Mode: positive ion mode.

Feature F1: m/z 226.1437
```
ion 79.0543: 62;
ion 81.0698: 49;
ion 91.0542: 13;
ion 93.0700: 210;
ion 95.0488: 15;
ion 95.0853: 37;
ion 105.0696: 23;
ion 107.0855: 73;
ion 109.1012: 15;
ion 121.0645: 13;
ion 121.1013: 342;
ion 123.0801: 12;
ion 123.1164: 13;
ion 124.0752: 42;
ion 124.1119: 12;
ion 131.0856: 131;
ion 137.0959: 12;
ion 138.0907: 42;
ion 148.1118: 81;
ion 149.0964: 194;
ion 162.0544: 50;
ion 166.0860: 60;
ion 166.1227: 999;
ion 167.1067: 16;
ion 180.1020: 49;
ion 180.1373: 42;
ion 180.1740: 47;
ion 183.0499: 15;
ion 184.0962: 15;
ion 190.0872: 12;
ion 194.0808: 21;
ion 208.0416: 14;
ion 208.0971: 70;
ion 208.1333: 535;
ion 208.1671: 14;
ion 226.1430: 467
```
Composition C12H20NO3+; not identified further. (p = 0.99). Retention time: 270 s.
Peak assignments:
- 226.1430 precursor
- 208.1333 C12H18NO2+
- 180.1020 C10H14NO2+
- 166.1227 C10H16NO+
- 166.0860 C9H12NO2+
- 149.0964 C10H13O+
- 148.1118 C10H14N+
- 138.0907 C8H12NO+
- 131.0856 C10H11+
- 124.0752 C7H10NO+
- 121.1013 C9H13+
- 107.0855 C8H11+
- 93.0700 C7H9+
- 81.0698 C6H9+
- 79.0543 C6H7+

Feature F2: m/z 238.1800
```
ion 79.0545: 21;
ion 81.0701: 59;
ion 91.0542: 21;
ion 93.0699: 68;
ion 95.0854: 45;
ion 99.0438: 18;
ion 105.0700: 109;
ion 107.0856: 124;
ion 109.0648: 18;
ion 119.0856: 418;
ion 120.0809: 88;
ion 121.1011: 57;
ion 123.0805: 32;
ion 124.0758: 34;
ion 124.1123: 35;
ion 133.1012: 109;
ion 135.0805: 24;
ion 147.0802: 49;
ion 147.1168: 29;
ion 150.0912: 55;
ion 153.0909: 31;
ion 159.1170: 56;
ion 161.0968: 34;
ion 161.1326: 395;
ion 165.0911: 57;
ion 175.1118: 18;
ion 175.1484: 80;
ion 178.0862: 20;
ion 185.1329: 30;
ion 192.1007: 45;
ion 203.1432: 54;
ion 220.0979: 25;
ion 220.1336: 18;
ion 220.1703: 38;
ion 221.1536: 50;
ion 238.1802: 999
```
Composition C14H24NO2+; not identified further. (p = 0.98). Retention time: 277 s.
Peak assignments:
- 238.1802 precursor
- 221.1536 C14H21O2+
- 220.1703 C14H22NO+
- 203.1432 C14H19O+
- 185.1329 C14H17+
- 175.1484 C13H19+
- 175.1118 C12H15O+
- 165.0911 C10H13O2+
- 161.1326 C12H17+
- 161.0968 C11H13O+
- 159.1170 C12H15+
- 153.0909 C9H13O2+
- 150.0912 C9H12NO+
- 147.1168 C11H15+
- 135.0805 C9H11O+
- 133.1012 C10H13+
- 124.1123 C8H14N+
- 124.0758 C7H10NO+
- 123.0805 C8H11O+
- 121.1011 C9H13+
- 120.0809 C8H10N+
- 119.0856 C9H11+
- 109.0648 C7H9O+
- 107.0856 C8H11+
- 105.0700 C8H9+
- 99.0438 C5H7O2+
- 95.0854 C7H11+
- 93.0699 C7H9+
- 91.0542 C7H7+
- 81.0701 C6H9+
- 79.0545 C6H7+

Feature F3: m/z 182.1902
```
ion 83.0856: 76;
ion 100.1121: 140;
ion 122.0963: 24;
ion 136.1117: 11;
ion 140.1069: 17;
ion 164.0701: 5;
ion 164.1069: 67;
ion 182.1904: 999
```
Composition C12H24N+; not identified further. Likely class: Organonitrogen compounds. (p = 0.98). Retention time: 280 s.
Peak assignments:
- 182.1904 precursor
- 100.1121 C6H14N+
- 83.0856 C6H11+

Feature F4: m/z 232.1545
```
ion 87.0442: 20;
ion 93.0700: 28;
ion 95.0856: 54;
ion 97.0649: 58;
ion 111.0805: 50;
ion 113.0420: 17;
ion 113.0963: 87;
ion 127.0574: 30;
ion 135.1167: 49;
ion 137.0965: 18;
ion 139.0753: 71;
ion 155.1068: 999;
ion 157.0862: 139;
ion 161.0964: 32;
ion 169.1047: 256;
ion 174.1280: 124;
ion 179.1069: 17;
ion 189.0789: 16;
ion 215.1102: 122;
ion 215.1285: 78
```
Ion C11H22NO4+, likely [M+NH4]+ of C11H18O4; structure open. (p = 0.97). Retention time: 293 s.
Peak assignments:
- 215.1285 C11H19O4+
- 157.0862 C8H13O3+
- 155.1068 C9H15O2+
- 139.0753 C8H11O2+
- 135.1167 C10H15+
- 113.0963 C7H13O+
- 111.0805 C7H11O+
- 97.0649 C6H9O+
- 95.0856 C7H11+

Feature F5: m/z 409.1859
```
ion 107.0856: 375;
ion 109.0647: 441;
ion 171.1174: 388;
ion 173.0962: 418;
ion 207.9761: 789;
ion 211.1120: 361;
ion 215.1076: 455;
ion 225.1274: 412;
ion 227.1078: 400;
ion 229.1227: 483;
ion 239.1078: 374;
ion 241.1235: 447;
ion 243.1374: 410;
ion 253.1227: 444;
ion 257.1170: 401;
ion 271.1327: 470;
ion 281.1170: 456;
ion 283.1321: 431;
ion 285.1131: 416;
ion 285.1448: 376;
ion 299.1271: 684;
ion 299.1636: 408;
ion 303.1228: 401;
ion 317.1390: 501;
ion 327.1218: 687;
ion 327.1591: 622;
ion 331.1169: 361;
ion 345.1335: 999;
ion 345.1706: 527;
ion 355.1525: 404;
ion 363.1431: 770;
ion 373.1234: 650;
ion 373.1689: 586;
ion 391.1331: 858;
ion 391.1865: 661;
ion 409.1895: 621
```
Ion C21H29O8+, likely [M+H]+ of C21H28O8; structure open. (p = 0.92). Retention time: 299 s.
Peak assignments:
- 409.1895 precursor
- 363.1431 C19H23O7+
- 345.1706 C20H25O5+
- 345.1335 C19H21O6+
- 331.1169 C18H19O6+
- 327.1591 C20H23O4+
- 327.1218 C19H19O5+
- 317.1390 C18H21O5+
- 303.1228 C17H19O5+
- 299.1636 C19H23O3+
- 299.1271 C18H19O4+
- 283.1321 C18H19O3+
- 281.1170 C18H17O3+
- 271.1327 C17H19O3+
- 257.1170 C16H17O3+
- 243.1374 C16H19O2+
- 229.1227 C15H17O2+
- 225.1274 C16H17O+
- 215.1076 C14H15O2+
- 211.1120 C15H15O+
- 173.0962 C12H13O+
- 171.1174 C13H15+
- 109.0647 C7H9O+
- 107.0856 C8H11+

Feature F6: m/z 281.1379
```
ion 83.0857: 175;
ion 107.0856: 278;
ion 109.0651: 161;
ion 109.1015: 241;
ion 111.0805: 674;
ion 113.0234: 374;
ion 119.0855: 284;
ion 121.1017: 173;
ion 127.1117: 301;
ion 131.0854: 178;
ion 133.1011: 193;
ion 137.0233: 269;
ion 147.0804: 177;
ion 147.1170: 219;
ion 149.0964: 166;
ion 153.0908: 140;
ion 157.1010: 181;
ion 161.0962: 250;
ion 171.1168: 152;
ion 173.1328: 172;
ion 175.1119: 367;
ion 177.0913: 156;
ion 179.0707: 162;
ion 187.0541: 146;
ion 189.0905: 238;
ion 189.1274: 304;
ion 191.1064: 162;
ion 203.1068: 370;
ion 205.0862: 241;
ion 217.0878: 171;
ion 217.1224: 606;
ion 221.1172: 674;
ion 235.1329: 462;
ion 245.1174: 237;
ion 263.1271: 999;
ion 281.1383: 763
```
Composition C15H21O5+; not identified further. (p = 1.00). Retention time: 310 s.
Peak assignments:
- 281.1383 precursor
- 263.1271 C15H19O4+
- 245.1174 C15H17O3+
- 235.1329 C14H19O3+
- 221.1172 C13H17O3+
- 217.1224 C14H17O2+
- 205.0862 C12H13O3+
- 203.1068 C13H15O2+
- 191.1064 C12H15O2+
- 189.1274 C13H17O+
- 189.0905 C12H13O2+
- 179.0707 C10H11O3+
- 177.0913 C11H13O2+
- 175.1119 C12H15O+
- 173.1328 C13H17+
- 171.1168 C13H15+
- 161.0962 C11H13O+
- 157.1010 C12H13+
- 153.0908 C9H13O2+
- 149.0964 C10H13O+
- 147.1170 C11H15+
- 147.0804 C10H11O+
- 137.0233 C7H5O3+
- 133.1011 C10H13+
- 131.0854 C10H11+
- 127.1117 C8H15O+
- 121.1017 C9H13+
- 119.0855 C9H11+
- 113.0234 C5H5O3+
- 111.0805 C7H11O+
- 109.1015 C8H13+
- 109.0651 C7H9O+
- 107.0856 C8H11+
- 83.0857 C6H11+

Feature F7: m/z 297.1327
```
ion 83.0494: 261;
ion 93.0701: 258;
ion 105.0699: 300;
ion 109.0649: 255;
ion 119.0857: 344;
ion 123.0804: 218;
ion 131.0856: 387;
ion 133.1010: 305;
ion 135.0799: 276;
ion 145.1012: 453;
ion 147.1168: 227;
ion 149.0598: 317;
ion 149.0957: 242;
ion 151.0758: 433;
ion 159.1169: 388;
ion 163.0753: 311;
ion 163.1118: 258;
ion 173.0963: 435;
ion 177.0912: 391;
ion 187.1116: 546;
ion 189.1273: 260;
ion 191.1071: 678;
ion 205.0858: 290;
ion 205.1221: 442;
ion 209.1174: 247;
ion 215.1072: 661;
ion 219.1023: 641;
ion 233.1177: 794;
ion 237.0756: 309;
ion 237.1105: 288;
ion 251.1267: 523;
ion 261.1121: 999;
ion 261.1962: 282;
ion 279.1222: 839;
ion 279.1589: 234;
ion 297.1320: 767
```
Ion C15H21O6+, likely [M+H]+ of C15H20O6; structure open. (p = 0.97). Retention time: 310 s.
Peak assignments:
- 297.1320 precursor
- 279.1222 C15H19O5+
- 261.1121 C15H17O4+
- 237.0756 C12H13O5+
- 233.1177 C14H17O3+
- 219.1023 C13H15O3+
- 215.1072 C14H15O2+
- 209.1174 C12H17O3+
- 205.1221 C13H17O2+
- 205.0858 C12H13O3+
- 191.1071 C12H15O2+
- 189.1273 C13H17O+
- 187.1116 C13H15O+
- 177.0912 C11H13O2+
- 173.0963 C12H13O+
- 163.1118 C11H15O+
- 163.0753 C10H11O2+
- 159.1169 C12H15+
- 151.0758 C9H11O2+
- 149.0957 C10H13O+
- 149.0598 C9H9O2+
- 147.1168 C11H15+
- 135.0799 C9H11O+
- 133.1010 C10H13+
- 131.0856 C10H11+
- 123.0804 C8H11O+
- 119.0857 C9H11+
- 109.0649 C7H9O+
- 105.0699 C8H9+
- 93.0701 C7H9+
- 83.0494 C5H7O+

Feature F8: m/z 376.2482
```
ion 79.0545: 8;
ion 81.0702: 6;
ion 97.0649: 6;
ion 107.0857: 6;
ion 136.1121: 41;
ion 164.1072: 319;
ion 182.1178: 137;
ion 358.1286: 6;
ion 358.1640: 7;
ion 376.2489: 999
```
Composition C22H34NO4+; not identified further. (p = 0.99). Retention time: 314 s.
Peak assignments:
- 376.2489 precursor
- 182.1178 C10H16NO2+
- 164.1072 C10H14NO+
- 136.1121 C9H14N+

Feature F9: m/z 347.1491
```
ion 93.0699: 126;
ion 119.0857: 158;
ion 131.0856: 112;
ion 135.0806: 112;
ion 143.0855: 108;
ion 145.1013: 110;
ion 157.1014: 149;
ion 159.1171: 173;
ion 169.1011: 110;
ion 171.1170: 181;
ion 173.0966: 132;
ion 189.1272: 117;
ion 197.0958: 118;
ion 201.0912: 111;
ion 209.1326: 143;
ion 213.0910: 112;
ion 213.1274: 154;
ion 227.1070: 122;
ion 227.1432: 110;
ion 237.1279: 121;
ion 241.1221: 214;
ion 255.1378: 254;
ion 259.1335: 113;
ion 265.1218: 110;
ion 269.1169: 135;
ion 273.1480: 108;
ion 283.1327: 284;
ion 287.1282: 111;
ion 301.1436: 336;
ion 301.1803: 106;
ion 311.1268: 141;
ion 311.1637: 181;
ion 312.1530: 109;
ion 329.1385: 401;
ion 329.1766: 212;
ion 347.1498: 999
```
Composition C19H23O6+; not identified further. (p = 1.00). Retention time: 314 s.
Peak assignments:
- 347.1498 precursor
- 329.1385 C19H21O5+
- 311.1268 C19H19O4+
- 301.1436 C18H21O4+
- 287.1282 C17H19O4+
- 283.1327 C18H19O3+
- 273.1480 C17H21O3+
- 269.1169 C17H17O3+
- 265.1218 C18H17O2+
- 259.1335 C16H19O3+
- 255.1378 C17H19O2+
- 241.1221 C16H17O2+
- 237.1279 C17H17O+
- 227.1432 C16H19O+
- 227.1070 C15H15O2+
- 213.1274 C15H17O+
- 213.0910 C14H13O2+
- 209.1326 C16H17+
- 201.0912 C13H13O2+
- 197.0958 C14H13O+
- 189.1272 C13H17O+
- 173.0966 C12H13O+
- 171.1170 C13H15+
- 169.1011 C13H13+
- 159.1171 C12H15+
- 157.1014 C12H13+
- 143.0855 C11H11+
- 135.0806 C9H11O+
- 131.0856 C10H11+
- 119.0857 C9H11+
- 93.0699 C7H9+

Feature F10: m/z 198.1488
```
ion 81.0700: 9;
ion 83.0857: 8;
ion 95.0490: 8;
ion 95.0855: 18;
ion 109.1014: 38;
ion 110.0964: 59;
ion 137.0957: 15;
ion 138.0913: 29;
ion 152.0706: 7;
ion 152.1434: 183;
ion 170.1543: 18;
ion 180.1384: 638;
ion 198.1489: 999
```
Composition C11H20NO2+; not identified further. (p = 1.00). Retention time: 328 s.
Peak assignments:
- 198.1489 precursor
- 180.1384 C11H18NO+
- 152.1434 C10H18N+
- 138.0913 C8H12NO+
- 110.0964 C7H12N+
- 109.1014 C8H13+

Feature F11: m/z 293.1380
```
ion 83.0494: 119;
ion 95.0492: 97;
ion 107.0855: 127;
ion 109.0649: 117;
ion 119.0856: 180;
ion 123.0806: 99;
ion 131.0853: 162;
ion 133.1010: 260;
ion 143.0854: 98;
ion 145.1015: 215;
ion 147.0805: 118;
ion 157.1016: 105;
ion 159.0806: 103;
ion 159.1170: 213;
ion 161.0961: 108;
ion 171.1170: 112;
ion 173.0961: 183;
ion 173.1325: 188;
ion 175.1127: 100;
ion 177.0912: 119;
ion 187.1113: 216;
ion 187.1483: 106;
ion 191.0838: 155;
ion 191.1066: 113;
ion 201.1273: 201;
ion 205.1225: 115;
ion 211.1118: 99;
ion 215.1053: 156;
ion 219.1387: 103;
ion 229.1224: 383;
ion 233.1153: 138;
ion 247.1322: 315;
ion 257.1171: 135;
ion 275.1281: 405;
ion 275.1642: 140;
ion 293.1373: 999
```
Composition C16H21O5+; not identified further. (p = 1.00). Retention time: 332 s.
Peak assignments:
- 293.1373 precursor
- 275.1281 C16H19O4+
- 257.1171 C16H17O3+
- 247.1322 C15H19O3+
- 229.1224 C15H17O2+
- 219.1387 C14H19O2+
- 211.1118 C15H15O+
- 205.1225 C13H17O2+
- 201.1273 C14H17O+
- 191.1066 C12H15O2+
- 187.1483 C14H19+
- 187.1113 C13H15O+
- 177.0912 C11H13O2+
- 175.1127 C12H15O+
- 173.1325 C13H17+
- 173.0961 C12H13O+
- 171.1170 C13H15+
- 161.0961 C11H13O+
- 159.1170 C12H15+
- 159.0806 C11H11O+
- 157.1016 C12H13+
- 147.0805 C10H11O+
- 143.0854 C11H11+
- 133.1010 C10H13+
- 131.0853 C10H11+
- 123.0806 C8H11O+
- 119.0856 C9H11+
- 109.0649 C7H9O+
- 107.0855 C8H11+
- 95.0492 C6H7O+
- 83.0494 C5H7O+

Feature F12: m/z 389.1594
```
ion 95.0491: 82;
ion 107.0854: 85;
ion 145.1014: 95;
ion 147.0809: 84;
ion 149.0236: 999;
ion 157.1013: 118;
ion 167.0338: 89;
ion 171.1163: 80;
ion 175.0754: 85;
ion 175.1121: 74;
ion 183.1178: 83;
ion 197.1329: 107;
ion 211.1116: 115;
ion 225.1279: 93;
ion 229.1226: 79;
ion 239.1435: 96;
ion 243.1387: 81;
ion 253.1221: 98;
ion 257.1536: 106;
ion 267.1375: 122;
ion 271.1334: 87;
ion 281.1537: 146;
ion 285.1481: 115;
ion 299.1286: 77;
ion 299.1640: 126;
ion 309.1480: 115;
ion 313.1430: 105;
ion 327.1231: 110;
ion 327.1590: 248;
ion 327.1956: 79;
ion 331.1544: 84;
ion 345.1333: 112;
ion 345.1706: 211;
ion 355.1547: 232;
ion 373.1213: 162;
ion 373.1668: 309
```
Composition C21H25O7+; not identified further. This ion alone may not settle the call. (p = 0.95). Retention time: 341 s.
Peak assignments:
- 345.1706 C20H25O5+
- 345.1333 C19H21O6+
- 331.1544 C19H23O5+
- 327.1590 C20H23O4+
- 327.1231 C19H19O5+
- 313.1430 C19H21O4+
- 309.1480 C20H21O3+
- 299.1640 C19H23O3+
- 299.1286 C18H19O4+
- 285.1481 C18H21O3+
- 281.1537 C19H21O2+
- 271.1334 C17H19O3+
- 267.1375 C18H19O2+
- 257.1536 C17H21O2+
- 253.1221 C17H17O2+
- 243.1387 C16H19O2+
- 239.1435 C17H19O+
- 229.1226 C15H17O2+
- 225.1279 C16H17O+
- 211.1116 C15H15O+
- 197.1329 C15H17+
- 183.1178 C14H15+
- 175.1121 C12H15O+
- 175.0754 C11H11O2+
- 171.1163 C13H15+
- 167.0338 C8H7O4+
- 157.1013 C12H13+
- 149.0236 C8H5O3+
- 147.0809 C10H11O+
- 107.0854 C8H11+
- 95.0491 C6H7O+

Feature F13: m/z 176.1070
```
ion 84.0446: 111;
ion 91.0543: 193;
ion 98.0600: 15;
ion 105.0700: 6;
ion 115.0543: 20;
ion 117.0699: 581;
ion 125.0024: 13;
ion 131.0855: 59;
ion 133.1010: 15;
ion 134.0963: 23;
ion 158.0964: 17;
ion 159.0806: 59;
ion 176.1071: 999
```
Ion C11H14NO+, likely [M+H]+ of C11H13NO; structure open. (p = 0.93). Retention time: 343 s.
Possible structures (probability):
- O=C1CCC(Cc2ccccc2)N1 as [M+H]+ 0.16
- 4-amino-5-phenylpentanoic acid, NC(CCC(=O)O)Cc1ccccc1 as [M+H-H2O]+ 0.03
- not listed 0.81
Peak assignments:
- 176.1071 precursor
- 159.0806 C11H11O+
- 134.0963 C9H12N+
- 131.0855 C10H11+
- 117.0699 C9H9+
- 91.0543 C7H7+
- 84.0446 C4H6NO+

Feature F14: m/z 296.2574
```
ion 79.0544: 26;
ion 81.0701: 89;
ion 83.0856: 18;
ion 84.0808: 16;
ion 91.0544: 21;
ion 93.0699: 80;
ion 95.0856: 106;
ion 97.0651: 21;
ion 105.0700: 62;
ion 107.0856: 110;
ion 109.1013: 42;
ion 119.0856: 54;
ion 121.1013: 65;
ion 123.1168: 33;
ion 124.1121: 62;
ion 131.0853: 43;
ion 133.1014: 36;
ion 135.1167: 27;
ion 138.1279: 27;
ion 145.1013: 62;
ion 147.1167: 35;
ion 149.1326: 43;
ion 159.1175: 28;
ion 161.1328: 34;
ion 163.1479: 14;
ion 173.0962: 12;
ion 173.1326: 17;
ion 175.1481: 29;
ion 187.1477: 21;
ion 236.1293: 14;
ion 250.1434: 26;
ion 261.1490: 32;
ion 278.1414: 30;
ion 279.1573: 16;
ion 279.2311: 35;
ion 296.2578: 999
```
The ion is best explained as C18H34NO2+. Retention time: 344 s.
Peak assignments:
- 296.2578 precursor
- 279.2311 C18H31O2+
- 163.1479 C12H19+
- 161.1328 C12H17+
- 159.1175 C12H15+
- 149.1326 C11H17+
- 147.1167 C11H15+
- 138.1279 C9H16N+
- 135.1167 C10H15+
- 133.1014 C10H13+
- 131.0853 C10H11+
- 124.1121 C8H14N+
- 123.1168 C9H15+
- 121.1013 C9H13+
- 119.0856 C9H11+
- 109.1013 C8H13+
- 107.0856 C8H11+
- 105.0700 C8H9+
- 97.0651 C6H9O+
- 95.0856 C7H11+
- 93.0699 C7H9+
- 91.0544 C7H7+
- 84.0808 C5H10N+
- 83.0856 C6H11+
- 81.0701 C6H9+
- 79.0544 C6H7+

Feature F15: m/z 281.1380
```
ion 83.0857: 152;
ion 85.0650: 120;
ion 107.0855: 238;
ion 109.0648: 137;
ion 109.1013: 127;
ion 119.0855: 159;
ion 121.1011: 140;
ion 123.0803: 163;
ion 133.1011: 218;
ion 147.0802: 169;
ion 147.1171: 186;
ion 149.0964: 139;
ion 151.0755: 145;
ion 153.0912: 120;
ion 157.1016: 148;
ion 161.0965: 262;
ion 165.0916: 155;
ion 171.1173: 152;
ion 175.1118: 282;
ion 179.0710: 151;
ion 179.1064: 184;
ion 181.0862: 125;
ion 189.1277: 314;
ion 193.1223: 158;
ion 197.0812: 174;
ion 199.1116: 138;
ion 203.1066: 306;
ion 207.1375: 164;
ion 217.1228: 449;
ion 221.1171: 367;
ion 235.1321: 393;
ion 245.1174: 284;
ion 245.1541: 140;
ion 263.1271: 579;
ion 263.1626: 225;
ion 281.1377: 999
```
Ion C15H21O5+, likely [M+H]+ of C15H20O5; structure open. (p = 0.84). Retention time: 345 s.
Peak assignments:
- 281.1377 precursor
- 263.1271 C15H19O4+
- 245.1174 C15H17O3+
- 235.1321 C14H19O3+
- 221.1171 C13H17O3+
- 217.1228 C14H17O2+
- 207.1375 C13H19O2+
- 203.1066 C13H15O2+
- 199.1116 C14H15O+
- 197.0812 C10H13O4+
- 193.1223 C12H17O2+
- 189.1277 C13H17O+
- 181.0862 C10H13O3+
- 179.1064 C11H15O2+
- 179.0710 C10H11O3+
- 175.1118 C12H15O+
- 171.1173 C13H15+
- 165.0916 C10H13O2+
- 161.0965 C11H13O+
- 157.1016 C12H13+
- 153.0912 C9H13O2+
- 151.0755 C9H11O2+
- 149.0964 C10H13O+
- 147.1171 C11H15+
- 147.0802 C10H11O+
- 133.1011 C10H13+
- 123.0803 C8H11O+
- 121.1011 C9H13+
- 119.0855 C9H11+
- 109.1013 C8H13+
- 109.0648 C7H9O+
- 107.0855 C8H11+
- 85.0650 C5H9O+
- 83.0857 C6H11+

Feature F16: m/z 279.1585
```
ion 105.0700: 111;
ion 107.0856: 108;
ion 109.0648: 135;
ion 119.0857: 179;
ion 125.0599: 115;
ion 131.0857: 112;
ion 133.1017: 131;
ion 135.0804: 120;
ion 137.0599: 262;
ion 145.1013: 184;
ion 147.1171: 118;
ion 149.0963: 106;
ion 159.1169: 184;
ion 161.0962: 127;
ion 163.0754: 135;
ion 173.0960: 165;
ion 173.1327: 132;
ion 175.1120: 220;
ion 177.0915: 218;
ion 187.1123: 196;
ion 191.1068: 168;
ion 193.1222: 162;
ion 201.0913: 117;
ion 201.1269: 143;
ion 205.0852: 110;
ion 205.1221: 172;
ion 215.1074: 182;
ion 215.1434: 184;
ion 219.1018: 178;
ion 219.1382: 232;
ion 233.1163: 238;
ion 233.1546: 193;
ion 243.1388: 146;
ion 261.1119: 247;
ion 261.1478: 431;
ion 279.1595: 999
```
Composition C16H23O4+; not identified further. (p = 0.98). Retention time: 347 s.
Peak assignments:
- 279.1595 precursor
- 261.1478 C16H21O3+
- 243.1388 C16H19O2+
- 233.1546 C15H21O2+
- 233.1163 C14H17O3+
- 219.1382 C14H19O2+
- 219.1018 C13H15O3+
- 215.1434 C15H19O+
- 215.1074 C14H15O2+
- 205.1221 C13H17O2+
- 205.0852 C12H13O3+
- 201.1269 C14H17O+
- 201.0913 C13H13O2+
- 193.1222 C12H17O2+
- 191.1068 C12H15O2+
- 187.1123 C13H15O+
- 177.0915 C11H13O2+
- 175.1120 C12H15O+
- 173.1327 C13H17+
- 173.0960 C12H13O+
- 163.0754 C10H11O2+
- 161.0962 C11H13O+
- 159.1169 C12H15+
- 149.0963 C10H13O+
- 147.1171 C11H15+
- 137.0599 C8H9O2+
- 135.0804 C9H11O+
- 133.1017 C10H13+
- 131.0857 C10H11+
- 125.0599 C7H9O2+
- 119.0857 C9H11+
- 109.0648 C7H9O+
- 107.0856 C8H11+
- 105.0700 C8H9+

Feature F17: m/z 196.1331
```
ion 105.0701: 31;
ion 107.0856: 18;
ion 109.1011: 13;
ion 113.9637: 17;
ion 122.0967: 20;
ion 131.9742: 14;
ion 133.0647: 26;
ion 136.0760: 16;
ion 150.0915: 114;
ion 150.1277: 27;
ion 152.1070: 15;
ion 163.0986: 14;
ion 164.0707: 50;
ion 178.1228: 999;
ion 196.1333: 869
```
Composition C11H18NO2+; not identified further. (p = 1.00). Retention time: 358 s.
Peak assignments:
- 196.1333 precursor
- 178.1228 C11H16NO+
- 150.0915 C9H12NO+

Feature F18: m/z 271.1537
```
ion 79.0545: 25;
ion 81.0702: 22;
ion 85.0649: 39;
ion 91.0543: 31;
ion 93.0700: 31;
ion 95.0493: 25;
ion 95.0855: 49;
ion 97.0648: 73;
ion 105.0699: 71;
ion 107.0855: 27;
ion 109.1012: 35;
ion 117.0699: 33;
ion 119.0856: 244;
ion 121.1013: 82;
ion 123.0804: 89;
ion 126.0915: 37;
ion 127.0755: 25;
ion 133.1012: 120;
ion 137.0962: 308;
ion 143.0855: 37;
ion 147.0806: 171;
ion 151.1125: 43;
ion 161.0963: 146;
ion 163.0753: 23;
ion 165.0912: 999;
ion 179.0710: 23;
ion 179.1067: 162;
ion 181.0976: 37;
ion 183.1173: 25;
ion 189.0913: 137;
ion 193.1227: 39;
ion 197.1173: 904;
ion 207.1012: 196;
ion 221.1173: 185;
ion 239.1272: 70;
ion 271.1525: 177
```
Ion C14H23O5+, likely [M+H]+ of C14H22O5; structure open. (p = 0.98). Retention time: 359 s.
Peak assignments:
- 271.1525 precursor
- 239.1272 C13H19O4+
- 221.1173 C13H17O3+
- 207.1012 C12H15O3+
- 197.1173 C11H17O3+
- 189.0913 C12H13O2+
- 179.1067 C11H15O2+
- 165.0912 C10H13O2+
- 161.0963 C11H13O+
- 151.1125 C10H15O+
- 147.0806 C10H11O+
- 137.0962 C9H13O+
- 133.1012 C10H13+
- 123.0804 C8H11O+
- 121.1013 C9H13+
- 119.0856 C9H11+
- 105.0699 C8H9+
- 97.0648 C6H9O+
- 95.0855 C7H11+

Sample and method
Source given for the study: environmental samples
Mass spectrometer: Q Exactive
Study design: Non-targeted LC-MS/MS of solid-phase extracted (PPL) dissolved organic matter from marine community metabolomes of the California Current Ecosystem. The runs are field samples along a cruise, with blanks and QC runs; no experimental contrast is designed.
Material: seawater dissolved organic matter
Method: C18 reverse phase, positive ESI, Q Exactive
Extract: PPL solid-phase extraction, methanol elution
Latitude and longitude as deposited: 34.85 N, 121.59 W
Project: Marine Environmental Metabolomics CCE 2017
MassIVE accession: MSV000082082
